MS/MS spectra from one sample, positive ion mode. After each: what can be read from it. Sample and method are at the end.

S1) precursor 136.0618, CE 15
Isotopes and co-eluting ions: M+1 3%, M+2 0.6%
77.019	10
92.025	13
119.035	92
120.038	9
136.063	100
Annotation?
The ion is C5H6N5+. Class: Imidazopyrimidines. Confidence 0.96. Retention 1.6 min.
Peak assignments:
- 92.025 C4H2N3+ (CH4N2 lost)
- 119.035 C5H3N4+ (NH3 lost)
- 136.063 precursor

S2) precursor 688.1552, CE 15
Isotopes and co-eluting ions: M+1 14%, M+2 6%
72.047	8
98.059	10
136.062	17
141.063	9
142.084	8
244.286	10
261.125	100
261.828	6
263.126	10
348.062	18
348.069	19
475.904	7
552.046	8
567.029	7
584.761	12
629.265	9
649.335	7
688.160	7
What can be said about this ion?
C21H35N7O13P2S, seen as [M+H]+; assigned to 3'-Dephosphocoenzyme A, CC(C)(COP(=O)(O)OP(=O)(O)OCC1OC(n2cnc3c(N)ncnc32)C(O)C1O)C(O)C(=O)NCCC(=O)NCCS. Confidence 1.00. Retention 14.8 min.
Candidates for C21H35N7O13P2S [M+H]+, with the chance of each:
- 3'-Dephosphocoenzyme A, CC(C)(COP(=O)(O)OP(=O)(O)OCC1OC(n2cnc3c(N)ncnc32)C(O)C1O)C(O)C(=O)NCCC(=O)NCCS, p=1.00
- something else, p=0.00
Peak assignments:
- 98.059 C5H8NO+
- 688.160 precursor

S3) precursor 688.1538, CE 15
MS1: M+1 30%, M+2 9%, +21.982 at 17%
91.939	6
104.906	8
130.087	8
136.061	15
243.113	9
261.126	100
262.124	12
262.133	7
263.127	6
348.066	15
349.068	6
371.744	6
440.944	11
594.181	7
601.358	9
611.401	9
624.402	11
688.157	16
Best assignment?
C21H35N7O13P2S, seen as [M+H]+; assigned to 3'-Dephosphocoenzyme A, CC(C)(COP(=O)(O)OP(=O)(O)OCC1OC(n2cnc3c(N)ncnc32)C(O)C1O)C(O)C(=O)NCCC(=O)NCCS. Confidence 1.00. Retention 14.9 min.
Candidates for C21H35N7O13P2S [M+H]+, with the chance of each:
- 3'-Dephosphocoenzyme A, CC(C)(COP(=O)(O)OP(=O)(O)OCC1OC(n2cnc3c(N)ncnc32)C(O)C1O)C(O)C(=O)NCCC(=O)NCCS, p=1.00
- something else, p=0.00
Peak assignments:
- 130.087 C6H12NO2+
- 688.157 precursor

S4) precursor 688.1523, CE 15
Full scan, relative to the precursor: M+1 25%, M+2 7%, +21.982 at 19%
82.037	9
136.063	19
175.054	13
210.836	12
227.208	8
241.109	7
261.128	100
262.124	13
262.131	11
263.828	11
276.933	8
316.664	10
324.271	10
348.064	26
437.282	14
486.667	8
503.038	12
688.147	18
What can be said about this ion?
C21H35N7O13P2S, seen as [M+H]+; assigned to 3'-Dephosphocoenzyme A, CC(C)(COP(=O)(O)OP(=O)(O)OCC1OC(n2cnc3c(N)ncnc32)C(O)C1O)C(O)C(=O)NCCC(=O)NCCS. Class: Purine nucleotides. Confidence 1.00. Retention 15.1 min.
Candidates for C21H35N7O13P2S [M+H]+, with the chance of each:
- 3'-Dephosphocoenzyme A, CC(C)(COP(=O)(O)OP(=O)(O)OCC1OC(n2cnc3c(N)ncnc32)C(O)C1O)C(O)C(=O)NCCC(=O)NCCS, p=1.00
- something else, p=0.00

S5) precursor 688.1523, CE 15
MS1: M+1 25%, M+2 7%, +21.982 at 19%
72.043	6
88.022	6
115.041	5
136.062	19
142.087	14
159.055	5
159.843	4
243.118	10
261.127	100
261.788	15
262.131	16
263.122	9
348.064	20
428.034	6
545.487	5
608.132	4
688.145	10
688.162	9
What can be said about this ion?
C21H35N7O13P2S, seen as [M+H]+; assigned to 3'-Dephosphocoenzyme A, CC(C)(COP(=O)(O)OP(=O)(O)OCC1OC(n2cnc3c(N)ncnc32)C(O)C1O)C(O)C(=O)NCCC(=O)NCCS. Class: Purine nucleotides. Confidence 1.00. Retention 15.1 min.
Candidates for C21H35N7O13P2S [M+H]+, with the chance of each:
- 3'-Dephosphocoenzyme A, CC(C)(COP(=O)(O)OP(=O)(O)OCC1OC(n2cnc3c(N)ncnc32)C(O)C1O)C(O)C(=O)NCCC(=O)NCCS, p=1.00
- something else, p=0.00
Peak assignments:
- 72.043 C3H6NO+
- 88.022 C3H6NS+

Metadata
Mass spectrometer: Waters SYNAPT G2-S
